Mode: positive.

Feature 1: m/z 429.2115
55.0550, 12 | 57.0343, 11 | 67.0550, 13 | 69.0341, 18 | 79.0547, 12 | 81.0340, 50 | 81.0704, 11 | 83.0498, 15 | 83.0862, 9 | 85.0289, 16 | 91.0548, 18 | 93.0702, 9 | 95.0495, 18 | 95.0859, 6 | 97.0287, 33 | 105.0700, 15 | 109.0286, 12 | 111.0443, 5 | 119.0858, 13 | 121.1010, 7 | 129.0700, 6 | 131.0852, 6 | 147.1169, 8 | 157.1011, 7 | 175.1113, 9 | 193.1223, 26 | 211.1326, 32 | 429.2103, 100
Ion formula C21H33O9+; adduct and structure open. Energy setting: 27.5.
Annotated peaks: m/z 55.0550 C4H7+; m/z 57.0343 C3H5O+; m/z 67.0550 C5H7+; m/z 69.0341 C4H5O+; m/z 79.0547 C6H7+; m/z 81.0340 C5H5O+; m/z 81.0704 C6H9+; m/z 83.0498 C5H7O+; m/z 83.0862 C6H11+; m/z 85.0289 C4H5O2+; m/z 91.0548 C7H7+; m/z 93.0702 C7H9+; m/z 95.0495 C6H7O+; m/z 95.0859 C7H11+; m/z 97.0287 C5H5O2+; m/z 105.0700 C8H9+; m/z 109.0286 C6H5O2+; m/z 111.0443 C6H7O2+; m/z 119.0858 C9H11+; m/z 121.1010 C9H13+; m/z 129.0700 C10H9+; m/z 131.0852 C10H11+; m/z 147.1169 C11H15+; m/z 157.1011 C12H13+; m/z 175.1113 C12H15O+; m/z 193.1223 C12H17O2+; m/z 211.1326 C12H19O3+; m/z 429.2103 precursor

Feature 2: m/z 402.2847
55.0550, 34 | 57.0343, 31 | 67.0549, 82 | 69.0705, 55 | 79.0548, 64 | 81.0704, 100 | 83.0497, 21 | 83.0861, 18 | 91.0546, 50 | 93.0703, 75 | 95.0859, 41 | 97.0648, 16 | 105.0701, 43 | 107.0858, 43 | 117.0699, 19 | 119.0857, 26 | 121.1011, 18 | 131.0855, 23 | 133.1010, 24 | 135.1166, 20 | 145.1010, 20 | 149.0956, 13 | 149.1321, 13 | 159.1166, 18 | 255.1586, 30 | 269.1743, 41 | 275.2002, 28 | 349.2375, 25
C21H40NO6+; most likely C21H36O6 as [M+NH4]+. No structure assigned. Energy setting: 27.5.
Annotated peaks: m/z 55.0550 C4H7+; m/z 57.0343 C3H5O+; m/z 67.0549 C5H7+; m/z 69.0705 C5H9+; m/z 79.0548 C6H7+; m/z 81.0704 C6H9+; m/z 83.0497 C5H7O+; m/z 83.0861 C6H11+; m/z 91.0546 C7H7+; m/z 93.0703 C7H9+; m/z 95.0859 C7H11+; m/z 97.0648 C6H9O+; m/z 105.0701 C8H9+; m/z 107.0858 C8H11+; m/z 117.0699 C9H9+; m/z 119.0857 C9H11+; m/z 121.1011 C9H13+; m/z 131.0855 C10H11+; m/z 133.1010 C10H13+; m/z 135.1166 C10H15+; m/z 145.1010 C11H13+; m/z 149.0956 C10H13O+; m/z 149.1321 C11H17+; m/z 159.1166 C12H15+; m/z 255.1586 C14H23O4+; m/z 269.1743 C15H25O4+; m/z 275.2002 C18H27O2+; m/z 349.2375 C21H33O4+

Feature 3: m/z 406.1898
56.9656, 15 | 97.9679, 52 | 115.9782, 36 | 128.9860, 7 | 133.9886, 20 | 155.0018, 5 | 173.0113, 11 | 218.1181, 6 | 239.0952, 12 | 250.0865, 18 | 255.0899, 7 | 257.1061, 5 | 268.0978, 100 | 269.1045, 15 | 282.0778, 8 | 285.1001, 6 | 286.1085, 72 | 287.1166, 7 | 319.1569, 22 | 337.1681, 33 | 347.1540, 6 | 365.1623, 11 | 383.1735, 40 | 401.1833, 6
No annotation. Energy setting: 27.5.

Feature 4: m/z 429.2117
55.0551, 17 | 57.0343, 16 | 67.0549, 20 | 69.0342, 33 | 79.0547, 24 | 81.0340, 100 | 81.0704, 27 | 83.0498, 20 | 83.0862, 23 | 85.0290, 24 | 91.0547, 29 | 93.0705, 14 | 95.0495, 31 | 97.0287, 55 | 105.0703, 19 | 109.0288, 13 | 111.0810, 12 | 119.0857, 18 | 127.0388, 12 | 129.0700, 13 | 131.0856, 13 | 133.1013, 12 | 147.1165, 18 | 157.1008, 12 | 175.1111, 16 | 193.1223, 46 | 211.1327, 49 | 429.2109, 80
Ion formula C21H33O9+; adduct and structure open. Energy setting: 27.5.
Annotated peaks: m/z 55.0551 C4H7+; m/z 57.0343 C3H5O+; m/z 67.0549 C5H7+; m/z 69.0342 C4H5O+; m/z 79.0547 C6H7+; m/z 81.0340 C5H5O+; m/z 81.0704 C6H9+; m/z 83.0498 C5H7O+; m/z 83.0862 C6H11+; m/z 85.0290 C4H5O2+; m/z 91.0547 C7H7+; m/z 93.0705 C7H9+; m/z 95.0495 C6H7O+; m/z 97.0287 C5H5O2+; m/z 105.0703 C8H9+; m/z 109.0288 C6H5O2+; m/z 111.0810 C7H11O+; m/z 119.0857 C9H11+; m/z 127.0388 C6H7O3+; m/z 129.0700 C10H9+; m/z 131.0856 C10H11+; m/z 133.1013 C10H13+; m/z 147.1165 C11H15+; m/z 157.1008 C12H13+; m/z 175.1111 C12H15O+; m/z 193.1223 C12H17O2+; m/z 211.1327 C12H19O3+; m/z 429.2109 precursor

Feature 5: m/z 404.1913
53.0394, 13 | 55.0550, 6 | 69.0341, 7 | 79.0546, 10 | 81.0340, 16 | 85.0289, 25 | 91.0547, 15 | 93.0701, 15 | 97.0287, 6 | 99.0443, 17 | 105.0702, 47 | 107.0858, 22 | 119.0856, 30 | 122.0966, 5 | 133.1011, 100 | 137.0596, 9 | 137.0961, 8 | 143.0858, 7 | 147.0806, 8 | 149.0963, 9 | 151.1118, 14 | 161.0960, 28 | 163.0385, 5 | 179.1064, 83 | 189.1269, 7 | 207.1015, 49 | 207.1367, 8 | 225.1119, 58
C18H30NO9+; most likely C18H26O9 as [M+NH4]+. No structure assigned. Energy setting: 27.5.
Annotated peaks: m/z 53.0394 C4H5+; m/z 55.0550 C4H7+; m/z 69.0341 C4H5O+; m/z 79.0546 C6H7+; m/z 81.0340 C5H5O+; m/z 85.0289 C4H5O2+; m/z 91.0547 C7H7+; m/z 93.0701 C7H9+; m/z 97.0287 C5H5O2+; m/z 99.0443 C5H7O2+; m/z 105.0702 C8H9+; m/z 107.0858 C8H11+; m/z 119.0856 C9H11+; m/z 133.1011 C10H13+; m/z 137.0596 C8H9O2+; m/z 137.0961 C9H13O+; m/z 143.0858 C11H11+; m/z 147.0806 C10H11O+; m/z 149.0963 C10H13O+; m/z 151.1118 C10H15O+; m/z 161.0960 C11H13O+; m/z 163.0385 C9H7O3+; m/z 179.1064 C11H15O2+; m/z 189.1269 C13H17O+; m/z 207.1015 C12H15O3+; m/z 225.1119 C12H17O4+

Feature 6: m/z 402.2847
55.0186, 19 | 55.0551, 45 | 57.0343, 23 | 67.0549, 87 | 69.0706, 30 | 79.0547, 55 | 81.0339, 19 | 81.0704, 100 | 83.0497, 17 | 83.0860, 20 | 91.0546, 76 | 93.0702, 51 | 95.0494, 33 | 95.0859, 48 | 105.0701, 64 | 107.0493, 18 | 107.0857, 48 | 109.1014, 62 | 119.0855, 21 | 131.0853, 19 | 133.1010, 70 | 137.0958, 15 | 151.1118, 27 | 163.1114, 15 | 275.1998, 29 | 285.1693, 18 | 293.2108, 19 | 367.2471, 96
C21H40NO6+; most likely C21H36O6 as [M+NH4]+. No structure assigned. Energy setting: 27.5.
Annotated peaks: m/z 55.0186 C3H3O+; m/z 55.0551 C4H7+; m/z 57.0343 C3H5O+; m/z 67.0549 C5H7+; m/z 69.0706 C5H9+; m/z 79.0547 C6H7+; m/z 81.0339 C5H5O+; m/z 81.0704 C6H9+; m/z 83.0497 C5H7O+; m/z 83.0860 C6H11+; m/z 91.0546 C7H7+; m/z 93.0702 C7H9+; m/z 95.0494 C6H7O+; m/z 95.0859 C7H11+; m/z 105.0701 C8H9+; m/z 107.0493 C7H7O+; m/z 107.0857 C8H11+; m/z 109.1014 C8H13+; m/z 119.0855 C9H11+; m/z 131.0853 C10H11+; m/z 133.1010 C10H13+; m/z 137.0958 C9H13O+; m/z 151.1118 C10H15O+; m/z 163.1114 C11H15O+; m/z 275.1998 C18H27O2+; m/z 285.1693 C15H25O5+; m/z 293.2108 C18H29O3+; m/z 367.2471 C21H35O5+

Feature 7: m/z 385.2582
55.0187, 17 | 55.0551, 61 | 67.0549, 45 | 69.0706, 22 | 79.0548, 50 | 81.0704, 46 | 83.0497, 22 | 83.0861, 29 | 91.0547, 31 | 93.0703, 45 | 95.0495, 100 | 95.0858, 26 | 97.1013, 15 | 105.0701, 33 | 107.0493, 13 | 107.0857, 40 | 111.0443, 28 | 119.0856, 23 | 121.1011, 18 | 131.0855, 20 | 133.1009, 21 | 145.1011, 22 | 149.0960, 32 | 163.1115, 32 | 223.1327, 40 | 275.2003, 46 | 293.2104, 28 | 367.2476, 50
Ion formula C21H37O6+; adduct and structure open. Energy setting: 27.5.
Annotated peaks: m/z 55.0187 C3H3O+; m/z 55.0551 C4H7+; m/z 67.0549 C5H7+; m/z 69.0706 C5H9+; m/z 79.0548 C6H7+; m/z 81.0704 C6H9+; m/z 83.0497 C5H7O+; m/z 83.0861 C6H11+; m/z 91.0547 C7H7+; m/z 93.0703 C7H9+; m/z 95.0495 C6H7O+; m/z 95.0858 C7H11+; m/z 97.1013 C7H13+; m/z 105.0701 C8H9+; m/z 107.0493 C7H7O+; m/z 107.0857 C8H11+; m/z 111.0443 C6H7O2+; m/z 119.0856 C9H11+; m/z 121.1011 C9H13+; m/z 131.0855 C10H11+; m/z 133.1009 C10H13+; m/z 145.1011 C11H13+; m/z 149.0960 C10H13O+; m/z 163.1115 C11H15O+; m/z 223.1327 C13H19O3+; m/z 275.2003 C18H27O2+; m/z 293.2104 C18H29O3+; m/z 367.2476 C21H35O5+

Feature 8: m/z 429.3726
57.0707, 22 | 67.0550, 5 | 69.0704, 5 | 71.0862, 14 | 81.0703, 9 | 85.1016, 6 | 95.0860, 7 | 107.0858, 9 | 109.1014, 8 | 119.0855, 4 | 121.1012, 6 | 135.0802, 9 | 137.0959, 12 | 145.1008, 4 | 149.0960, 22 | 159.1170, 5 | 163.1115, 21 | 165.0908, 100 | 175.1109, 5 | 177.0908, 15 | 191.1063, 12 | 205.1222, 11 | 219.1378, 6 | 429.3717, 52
Ion formula C29H49O2+; adduct and structure open. Class: Prenol lipids. Energy setting: 27.5.
Annotated peaks: m/z 57.0707 C4H9+; m/z 67.0550 C5H7+; m/z 69.0704 C5H9+; m/z 71.0862 C5H11+; m/z 81.0703 C6H9+; m/z 85.1016 C6H13+; m/z 95.0860 C7H11+; m/z 107.0858 C8H11+; m/z 109.1014 C8H13+; m/z 119.0855 C9H11+; m/z 121.1012 C9H13+; m/z 135.0802 C9H11O+; m/z 137.0959 C9H13O+; m/z 145.1008 C11H13+; m/z 149.0960 C10H13O+; m/z 159.1170 C12H15+; m/z 163.1115 C11H15O+; m/z 165.0908 C10H13O2+; m/z 177.0908 C11H13O2+; m/z 191.1063 C12H15O2+; m/z 205.1222 C13H17O2+; m/z 219.1378 C14H19O2+; m/z 429.3717 precursor
Chance of each structure for C29H48O2 [M+H]+: Cc1c(C)c2c(c(C)c1O)CCC(C)(C=CCC(C)CCCC(C)CCCC(C)C)O2: 0.26; none of these: 0.74

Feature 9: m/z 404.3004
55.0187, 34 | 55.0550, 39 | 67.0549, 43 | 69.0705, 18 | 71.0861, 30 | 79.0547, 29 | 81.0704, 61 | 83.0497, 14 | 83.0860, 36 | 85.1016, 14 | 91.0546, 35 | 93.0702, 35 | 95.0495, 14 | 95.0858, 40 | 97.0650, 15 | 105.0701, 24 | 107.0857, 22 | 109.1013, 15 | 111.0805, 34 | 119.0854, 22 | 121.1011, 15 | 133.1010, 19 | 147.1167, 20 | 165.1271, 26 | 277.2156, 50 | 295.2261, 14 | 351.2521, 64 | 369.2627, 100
C21H42NO6+; most likely C21H38O6 as [M+NH4]+. No structure assigned. Energy setting: 27.5.
Annotated peaks: m/z 55.0187 C3H3O+; m/z 55.0550 C4H7+; m/z 67.0549 C5H7+; m/z 69.0705 C5H9+; m/z 71.0861 C5H11+; m/z 79.0547 C6H7+; m/z 81.0704 C6H9+; m/z 83.0497 C5H7O+; m/z 83.0860 C6H11+; m/z 85.1016 C6H13+; m/z 91.0546 C7H7+; m/z 93.0702 C7H9+; m/z 95.0495 C6H7O+; m/z 95.0858 C7H11+; m/z 97.0650 C6H9O+; m/z 105.0701 C8H9+; m/z 107.0857 C8H11+; m/z 109.1013 C8H13+; m/z 111.0805 C7H11O+; m/z 119.0854 C9H11+; m/z 121.1011 C9H13+; m/z 133.1010 C10H13+; m/z 147.1167 C11H15+; m/z 165.1271 C11H17O+; m/z 277.2156 C18H29O2+; m/z 295.2261 C18H31O3+; m/z 351.2521 C21H35O4+; m/z 369.2627 C21H37O5+

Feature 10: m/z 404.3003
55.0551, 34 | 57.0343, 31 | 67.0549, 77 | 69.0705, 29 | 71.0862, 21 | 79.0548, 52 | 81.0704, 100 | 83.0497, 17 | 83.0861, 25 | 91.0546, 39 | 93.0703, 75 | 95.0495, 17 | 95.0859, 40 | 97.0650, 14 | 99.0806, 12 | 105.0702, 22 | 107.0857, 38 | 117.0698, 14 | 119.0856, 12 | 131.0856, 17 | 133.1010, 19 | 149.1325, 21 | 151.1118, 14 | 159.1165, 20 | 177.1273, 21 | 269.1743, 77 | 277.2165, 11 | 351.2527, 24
C21H42NO6+; most likely C21H38O6 as [M+NH4]+. No structure assigned. Energy setting: 27.5.
Annotated peaks: m/z 55.0551 C4H7+; m/z 57.0343 C3H5O+; m/z 67.0549 C5H7+; m/z 69.0705 C5H9+; m/z 71.0862 C5H11+; m/z 79.0548 C6H7+; m/z 81.0704 C6H9+; m/z 83.0497 C5H7O+; m/z 83.0861 C6H11+; m/z 91.0546 C7H7+; m/z 93.0703 C7H9+; m/z 95.0495 C6H7O+; m/z 95.0859 C7H11+; m/z 97.0650 C6H9O+; m/z 99.0806 C6H11O+; m/z 105.0702 C8H9+; m/z 107.0857 C8H11+; m/z 117.0698 C9H9+; m/z 119.0856 C9H11+; m/z 131.0856 C10H11+; m/z 133.1010 C10H13+; m/z 149.1325 C11H17+; m/z 151.1118 C10H15O+; m/z 159.1165 C12H15+; m/z 177.1273 C12H17O+; m/z 277.2165 C18H29O2+; m/z 351.2527 C21H35O4+

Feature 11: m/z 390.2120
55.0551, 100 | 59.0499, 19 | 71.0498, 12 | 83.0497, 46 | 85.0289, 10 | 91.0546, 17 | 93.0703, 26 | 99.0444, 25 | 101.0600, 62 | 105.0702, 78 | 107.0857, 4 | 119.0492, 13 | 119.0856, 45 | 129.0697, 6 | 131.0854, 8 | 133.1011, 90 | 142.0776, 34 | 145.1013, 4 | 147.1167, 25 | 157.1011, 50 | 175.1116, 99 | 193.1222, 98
C18H32NO8+; most likely C18H28O8 as [M+NH4]+. No structure assigned. Energy setting: 27.5.
Annotated peaks: m/z 55.0551 C4H7+; m/z 59.0499 C3H7O+; m/z 71.0498 C4H7O+; m/z 83.0497 C5H7O+; m/z 85.0289 C4H5O2+; m/z 91.0546 C7H7+; m/z 93.0703 C7H9+; m/z 99.0444 C5H7O2+; m/z 101.0600 C5H9O2+; m/z 105.0702 C8H9+; m/z 107.0857 C8H11+; m/z 119.0492 C8H7O+; m/z 119.0856 C9H11+; m/z 129.0697 C10H9+; m/z 131.0854 C10H11+; m/z 133.1011 C10H13+; m/z 142.0776 C11H10+•; m/z 145.1013 C11H13+; m/z 147.1167 C11H15+; m/z 157.1011 C12H13+; m/z 175.1116 C12H15O+; m/z 193.1222 C12H17O2+

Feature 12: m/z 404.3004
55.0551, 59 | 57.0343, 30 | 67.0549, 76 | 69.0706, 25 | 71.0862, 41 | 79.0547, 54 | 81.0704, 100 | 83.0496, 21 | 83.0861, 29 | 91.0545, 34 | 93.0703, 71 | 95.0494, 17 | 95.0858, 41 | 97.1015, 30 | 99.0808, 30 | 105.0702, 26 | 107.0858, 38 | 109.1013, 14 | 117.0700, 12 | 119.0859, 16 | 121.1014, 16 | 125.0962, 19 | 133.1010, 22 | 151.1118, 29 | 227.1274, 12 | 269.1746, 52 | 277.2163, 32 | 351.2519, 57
C21H42NO6+; most likely C21H38O6 as [M+NH4]+. No structure assigned. Energy setting: 27.5.
Annotated peaks: m/z 55.0551 C4H7+; m/z 57.0343 C3H5O+; m/z 67.0549 C5H7+; m/z 69.0706 C5H9+; m/z 71.0862 C5H11+; m/z 79.0547 C6H7+; m/z 81.0704 C6H9+; m/z 83.0496 C5H7O+; m/z 83.0861 C6H11+; m/z 91.0545 C7H7+; m/z 93.0703 C7H9+; m/z 95.0494 C6H7O+; m/z 95.0858 C7H11+; m/z 97.1015 C7H13+; m/z 99.0808 C6H11O+; m/z 105.0702 C8H9+; m/z 107.0858 C8H11+; m/z 109.1013 C8H13+; m/z 117.0700 C9H9+; m/z 119.0859 C9H11+; m/z 121.1014 C9H13+; m/z 125.0962 C8H13O+; m/z 133.1010 C10H13+; m/z 151.1118 C10H15O+; m/z 277.2163 C18H29O2+; m/z 351.2519 C21H35O4+

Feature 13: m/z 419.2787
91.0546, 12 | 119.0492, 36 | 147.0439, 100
C25H39O5+; most likely C25H38O5 as [M+H]+. No structure assigned. Class: Cinnamic acids and derivatives. Energy setting: 27.5.
Annotated peaks: m/z 91.0546 C7H7+; m/z 119.0492 C8H7O+; m/z 147.0439 C9H7O2+
Chance of each structure for C25H38O5 [M+H]+: O=C(O)CCCCCCCCCCCCCCCOC(=O)C=Cc1ccc(O)cc1: 0.48; none of these: 0.52

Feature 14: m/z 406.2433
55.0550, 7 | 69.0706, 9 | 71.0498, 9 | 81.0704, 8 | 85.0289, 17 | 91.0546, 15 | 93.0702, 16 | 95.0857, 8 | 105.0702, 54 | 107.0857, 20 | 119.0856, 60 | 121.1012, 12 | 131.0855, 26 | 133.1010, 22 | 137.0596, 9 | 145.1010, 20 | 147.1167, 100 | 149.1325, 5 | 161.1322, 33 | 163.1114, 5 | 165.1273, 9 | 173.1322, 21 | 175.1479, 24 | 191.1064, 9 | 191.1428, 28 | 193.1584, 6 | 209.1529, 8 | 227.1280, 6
C19H36NO8+; most likely C19H32O8 as [M+NH4]+. No structure assigned. Class: Prenol lipids. Energy setting: 27.5.
Annotated peaks: m/z 55.0550 C4H7+; m/z 69.0706 C5H9+; m/z 71.0498 C4H7O+; m/z 81.0704 C6H9+; m/z 85.0289 C4H5O2+; m/z 91.0546 C7H7+; m/z 93.0702 C7H9+; m/z 95.0857 C7H11+; m/z 105.0702 C8H9+; m/z 107.0857 C8H11+; m/z 119.0856 C9H11+; m/z 121.1012 C9H13+; m/z 131.0855 C10H11+; m/z 133.1010 C10H13+; m/z 137.0596 C8H9O2+; m/z 145.1010 C11H13+; m/z 147.1167 C11H15+; m/z 149.1325 C11H17+; m/z 161.1322 C12H17+; m/z 163.1114 C11H15O+; m/z 165.1273 C11H17O+; m/z 173.1322 C13H17+; m/z 175.1479 C13H19+; m/z 191.1064 C12H15O2+; m/z 191.1428 C13H19O+; m/z 193.1584 C13H21O+; m/z 209.1529 C13H21O2+; m/z 227.1280 C12H19O4+

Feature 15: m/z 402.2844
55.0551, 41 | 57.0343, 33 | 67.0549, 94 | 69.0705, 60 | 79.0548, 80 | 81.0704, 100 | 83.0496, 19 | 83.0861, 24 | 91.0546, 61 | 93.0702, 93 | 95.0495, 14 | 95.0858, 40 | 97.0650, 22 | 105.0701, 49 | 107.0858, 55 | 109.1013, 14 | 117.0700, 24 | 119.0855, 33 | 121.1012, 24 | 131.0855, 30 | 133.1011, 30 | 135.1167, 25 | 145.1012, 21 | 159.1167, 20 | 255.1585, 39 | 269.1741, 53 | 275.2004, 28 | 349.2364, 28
C21H40NO6+; most likely C21H36O6 as [M+NH4]+. No structure assigned. Energy setting: 27.5.
Annotated peaks: m/z 55.0551 C4H7+; m/z 57.0343 C3H5O+; m/z 67.0549 C5H7+; m/z 69.0705 C5H9+; m/z 79.0548 C6H7+; m/z 81.0704 C6H9+; m/z 83.0496 C5H7O+; m/z 83.0861 C6H11+; m/z 91.0546 C7H7+; m/z 93.0702 C7H9+; m/z 95.0495 C6H7O+; m/z 95.0858 C7H11+; m/z 97.0650 C6H9O+; m/z 105.0701 C8H9+; m/z 107.0858 C8H11+; m/z 109.1013 C8H13+; m/z 117.0700 C9H9+; m/z 119.0855 C9H11+; m/z 121.1012 C9H13+; m/z 131.0855 C10H11+; m/z 133.1011 C10H13+; m/z 135.1167 C10H15+; m/z 145.1012 C11H13+; m/z 159.1167 C12H15+; m/z 255.1585 C14H23O4+; m/z 269.1741 C15H25O4+; m/z 275.2004 C18H27O2+; m/z 349.2364 C21H33O4+

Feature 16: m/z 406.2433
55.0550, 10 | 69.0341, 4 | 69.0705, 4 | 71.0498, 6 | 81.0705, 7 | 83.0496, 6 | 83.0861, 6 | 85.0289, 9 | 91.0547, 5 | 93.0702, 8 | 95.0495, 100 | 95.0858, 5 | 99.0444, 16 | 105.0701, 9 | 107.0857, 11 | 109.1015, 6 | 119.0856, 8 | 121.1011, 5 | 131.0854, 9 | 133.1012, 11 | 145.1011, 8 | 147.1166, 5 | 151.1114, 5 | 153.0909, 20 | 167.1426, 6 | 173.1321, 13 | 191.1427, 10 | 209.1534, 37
C19H36NO8+; most likely C19H32O8 as [M+NH4]+. No structure assigned. Energy setting: 27.5.
Annotated peaks: m/z 55.0550 C4H7+; m/z 69.0341 C4H5O+; m/z 69.0705 C5H9+; m/z 71.0498 C4H7O+; m/z 81.0705 C6H9+; m/z 83.0496 C5H7O+; m/z 83.0861 C6H11+; m/z 85.0289 C4H5O2+; m/z 91.0547 C7H7+; m/z 93.0702 C7H9+; m/z 95.0495 C6H7O+; m/z 95.0858 C7H11+; m/z 99.0444 C5H7O2+; m/z 105.0701 C8H9+; m/z 107.0857 C8H11+; m/z 109.1015 C8H13+; m/z 119.0856 C9H11+; m/z 121.1011 C9H13+; m/z 131.0854 C10H11+; m/z 133.1012 C10H13+; m/z 145.1011 C11H13+; m/z 147.1166 C11H15+; m/z 151.1114 C10H15O+; m/z 153.0909 C9H13O2+; m/z 167.1426 C11H19O+; m/z 173.1321 C13H17+; m/z 191.1427 C13H19O+; m/z 209.1534 C13H21O2+

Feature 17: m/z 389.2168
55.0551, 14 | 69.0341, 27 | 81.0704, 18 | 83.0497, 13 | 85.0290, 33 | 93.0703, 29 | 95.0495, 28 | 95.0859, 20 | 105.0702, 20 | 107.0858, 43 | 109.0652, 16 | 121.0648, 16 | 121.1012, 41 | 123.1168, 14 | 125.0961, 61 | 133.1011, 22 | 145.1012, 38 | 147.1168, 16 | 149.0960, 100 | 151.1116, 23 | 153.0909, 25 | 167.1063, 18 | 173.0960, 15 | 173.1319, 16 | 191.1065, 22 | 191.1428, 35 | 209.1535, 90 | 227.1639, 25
C19H33O8+; most likely C19H32O8 as [M+H]+. No structure assigned. Energy setting: 27.5.
Annotated peaks: m/z 55.0551 C4H7+; m/z 69.0341 C4H5O+; m/z 81.0704 C6H9+; m/z 83.0497 C5H7O+; m/z 85.0290 C4H5O2+; m/z 93.0703 C7H9+; m/z 95.0495 C6H7O+; m/z 95.0859 C7H11+; m/z 105.0702 C8H9+; m/z 107.0858 C8H11+; m/z 109.0652 C7H9O+; m/z 121.0648 C8H9O+; m/z 121.1012 C9H13+; m/z 123.1168 C9H15+; m/z 125.0961 C8H13O+; m/z 133.1011 C10H13+; m/z 145.1012 C11H13+; m/z 147.1168 C11H15+; m/z 149.0960 C10H13O+; m/z 151.1116 C10H15O+; m/z 153.0909 C9H13O2+; m/z 167.1063 C10H15O2+; m/z 173.0960 C12H13O+; m/z 173.1319 C13H17+; m/z 191.1065 C12H15O2+; m/z 191.1428 C13H19O+; m/z 209.1535 C13H21O2+; m/z 227.1639 C13H23O3+

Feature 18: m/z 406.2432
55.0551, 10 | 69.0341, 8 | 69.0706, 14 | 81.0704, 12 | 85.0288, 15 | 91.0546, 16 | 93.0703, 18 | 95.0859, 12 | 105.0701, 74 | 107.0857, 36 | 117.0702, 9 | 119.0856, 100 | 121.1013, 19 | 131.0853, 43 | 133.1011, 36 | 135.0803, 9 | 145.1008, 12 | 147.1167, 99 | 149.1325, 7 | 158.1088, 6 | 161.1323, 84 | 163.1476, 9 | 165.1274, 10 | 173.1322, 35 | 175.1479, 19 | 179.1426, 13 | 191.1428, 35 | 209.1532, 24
C19H36NO8+; most likely C19H32O8 as [M+NH4]+. No structure assigned. Class: Prenol lipids. Energy setting: 27.5.
Annotated peaks: m/z 55.0551 C4H7+; m/z 69.0341 C4H5O+; m/z 69.0706 C5H9+; m/z 81.0704 C6H9+; m/z 85.0288 C4H5O2+; m/z 91.0546 C7H7+; m/z 93.0703 C7H9+; m/z 95.0859 C7H11+; m/z 105.0701 C8H9+; m/z 107.0857 C8H11+; m/z 117.0702 C9H9+; m/z 119.0856 C9H11+; m/z 121.1013 C9H13+; m/z 131.0853 C10H11+; m/z 133.1011 C10H13+; m/z 135.0803 C9H11O+; m/z 145.1008 C11H13+; m/z 147.1167 C11H15+; m/z 149.1325 C11H17+; m/z 161.1323 C12H17+; m/z 163.1476 C12H19+; m/z 165.1274 C11H17O+; m/z 173.1322 C13H17+; m/z 175.1479 C13H19+; m/z 179.1426 C12H19O+; m/z 191.1428 C13H19O+; m/z 209.1532 C13H21O2+

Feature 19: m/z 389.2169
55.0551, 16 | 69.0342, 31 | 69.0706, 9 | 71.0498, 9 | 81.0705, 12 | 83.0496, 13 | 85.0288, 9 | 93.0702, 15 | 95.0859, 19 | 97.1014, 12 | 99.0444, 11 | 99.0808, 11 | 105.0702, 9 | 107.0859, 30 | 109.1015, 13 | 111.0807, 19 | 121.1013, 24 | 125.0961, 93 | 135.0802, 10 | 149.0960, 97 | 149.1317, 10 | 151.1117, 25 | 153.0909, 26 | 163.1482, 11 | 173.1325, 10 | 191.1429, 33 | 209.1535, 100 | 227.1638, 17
C19H33O8+; most likely C19H32O8 as [M+H]+. No structure assigned. Class: Fatty Acyls. Energy setting: 27.5.
Annotated peaks: m/z 55.0551 C4H7+; m/z 69.0342 C4H5O+; m/z 69.0706 C5H9+; m/z 71.0498 C4H7O+; m/z 81.0705 C6H9+; m/z 83.0496 C5H7O+; m/z 85.0288 C4H5O2+; m/z 93.0702 C7H9+; m/z 95.0859 C7H11+; m/z 97.1014 C7H13+; m/z 99.0444 C5H7O2+; m/z 99.0808 C6H11O+; m/z 105.0702 C8H9+; m/z 107.0859 C8H11+; m/z 109.1015 C8H13+; m/z 111.0807 C7H11O+; m/z 121.1013 C9H13+; m/z 125.0961 C8H13O+; m/z 135.0802 C9H11O+; m/z 149.0960 C10H13O+; m/z 149.1317 C11H17+; m/z 151.1117 C10H15O+; m/z 153.0909 C9H13O2+; m/z 163.1482 C12H19+; m/z 173.1325 C13H17+; m/z 191.1429 C13H19O+; m/z 209.1535 C13H21O2+; m/z 227.1638 C13H23O3+

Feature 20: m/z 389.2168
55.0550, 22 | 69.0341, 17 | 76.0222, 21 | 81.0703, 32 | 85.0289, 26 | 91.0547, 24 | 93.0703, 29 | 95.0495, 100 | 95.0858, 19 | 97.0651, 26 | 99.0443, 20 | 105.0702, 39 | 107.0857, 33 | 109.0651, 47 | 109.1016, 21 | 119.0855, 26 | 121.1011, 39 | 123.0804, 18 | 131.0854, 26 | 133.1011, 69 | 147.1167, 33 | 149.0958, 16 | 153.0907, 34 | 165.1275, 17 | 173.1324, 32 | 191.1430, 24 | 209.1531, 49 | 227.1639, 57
C19H33O8+; most likely C19H32O8 as [M+H]+. No structure assigned. Energy setting: 27.5.
Annotated peaks: m/z 55.0550 C4H7+; m/z 69.0341 C4H5O+; m/z 81.0703 C6H9+; m/z 85.0289 C4H5O2+; m/z 91.0547 C7H7+; m/z 93.0703 C7H9+; m/z 95.0495 C6H7O+; m/z 95.0858 C7H11+; m/z 97.0651 C6H9O+; m/z 99.0443 C5H7O2+; m/z 105.0702 C8H9+; m/z 107.0857 C8H11+; m/z 109.0651 C7H9O+; m/z 109.1016 C8H13+; m/z 119.0855 C9H11+; m/z 121.1011 C9H13+; m/z 123.0804 C8H11O+; m/z 131.0854 C10H11+; m/z 133.1011 C10H13+; m/z 147.1167 C11H15+; m/z 149.0958 C10H13O+; m/z 153.0907 C9H13O2+; m/z 165.1275 C11H17O+; m/z 173.1324 C13H17+; m/z 191.1430 C13H19O+; m/z 209.1531 C13H21O2+; m/z 227.1639 C13H23O3+

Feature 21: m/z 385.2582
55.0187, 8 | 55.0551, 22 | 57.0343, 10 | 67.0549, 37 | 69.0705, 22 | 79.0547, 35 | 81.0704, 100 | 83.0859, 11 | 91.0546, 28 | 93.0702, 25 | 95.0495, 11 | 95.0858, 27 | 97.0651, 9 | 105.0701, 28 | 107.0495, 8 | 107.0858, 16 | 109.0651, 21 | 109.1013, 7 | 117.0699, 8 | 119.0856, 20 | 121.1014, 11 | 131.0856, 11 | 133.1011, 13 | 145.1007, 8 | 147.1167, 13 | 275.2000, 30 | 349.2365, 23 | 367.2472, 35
Ion formula C21H37O6+; adduct and structure open. Energy setting: 27.5.
Annotated peaks: m/z 55.0187 C3H3O+; m/z 55.0551 C4H7+; m/z 57.0343 C3H5O+; m/z 67.0549 C5H7+; m/z 69.0705 C5H9+; m/z 79.0547 C6H7+; m/z 81.0704 C6H9+; m/z 83.0859 C6H11+; m/z 91.0546 C7H7+; m/z 93.0702 C7H9+; m/z 95.0495 C6H7O+; m/z 95.0858 C7H11+; m/z 97.0651 C6H9O+; m/z 105.0701 C8H9+; m/z 107.0495 C7H7O+; m/z 107.0858 C8H11+; m/z 109.0651 C7H9O+; m/z 109.1013 C8H13+; m/z 117.0699 C9H9+; m/z 119.0856 C9H11+; m/z 121.1014 C9H13+; m/z 131.0856 C10H11+; m/z 133.1011 C10H13+; m/z 145.1007 C11H13+; m/z 147.1167 C11H15+; m/z 275.2000 C18H27O2+; m/z 349.2365 C21H33O4+; m/z 367.2472 C21H35O5+

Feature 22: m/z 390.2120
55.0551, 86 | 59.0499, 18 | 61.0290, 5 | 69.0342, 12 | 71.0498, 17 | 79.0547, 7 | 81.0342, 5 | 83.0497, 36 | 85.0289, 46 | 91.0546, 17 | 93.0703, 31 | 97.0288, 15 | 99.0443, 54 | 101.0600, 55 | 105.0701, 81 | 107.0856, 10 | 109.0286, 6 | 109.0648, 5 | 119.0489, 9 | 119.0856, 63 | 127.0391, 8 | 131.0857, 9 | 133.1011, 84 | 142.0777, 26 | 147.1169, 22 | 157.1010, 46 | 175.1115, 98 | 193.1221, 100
C18H32NO8+; most likely C18H28O8 as [M+NH4]+. No structure assigned. Energy setting: 27.5.
Annotated peaks: m/z 55.0551 C4H7+; m/z 59.0499 C3H7O+; m/z 61.0290 C2H5O2+; m/z 69.0342 C4H5O+; m/z 71.0498 C4H7O+; m/z 79.0547 C6H7+; m/z 81.0342 C5H5O+; m/z 83.0497 C5H7O+; m/z 85.0289 C4H5O2+; m/z 91.0546 C7H7+; m/z 93.0703 C7H9+; m/z 97.0288 C5H5O2+; m/z 99.0443 C5H7O2+; m/z 101.0600 C5H9O2+; m/z 105.0701 C8H9+; m/z 107.0856 C8H11+; m/z 109.0286 C6H5O2+; m/z 109.0648 C7H9O+; m/z 119.0489 C8H7O+; m/z 119.0856 C9H11+; m/z 127.0391 C6H7O3+; m/z 131.0857 C10H11+; m/z 133.1011 C10H13+; m/z 142.0777 C11H10+•; m/z 147.1169 C11H15+; m/z 157.1010 C12H13+; m/z 175.1115 C12H15O+; m/z 193.1221 C12H17O2+

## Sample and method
Study organism: Cycas revoluta
Mass spectrometer: Q Exactive
Dataset: Reference metabolome of Cycas revoluta, several tissues, redundant spectra removed
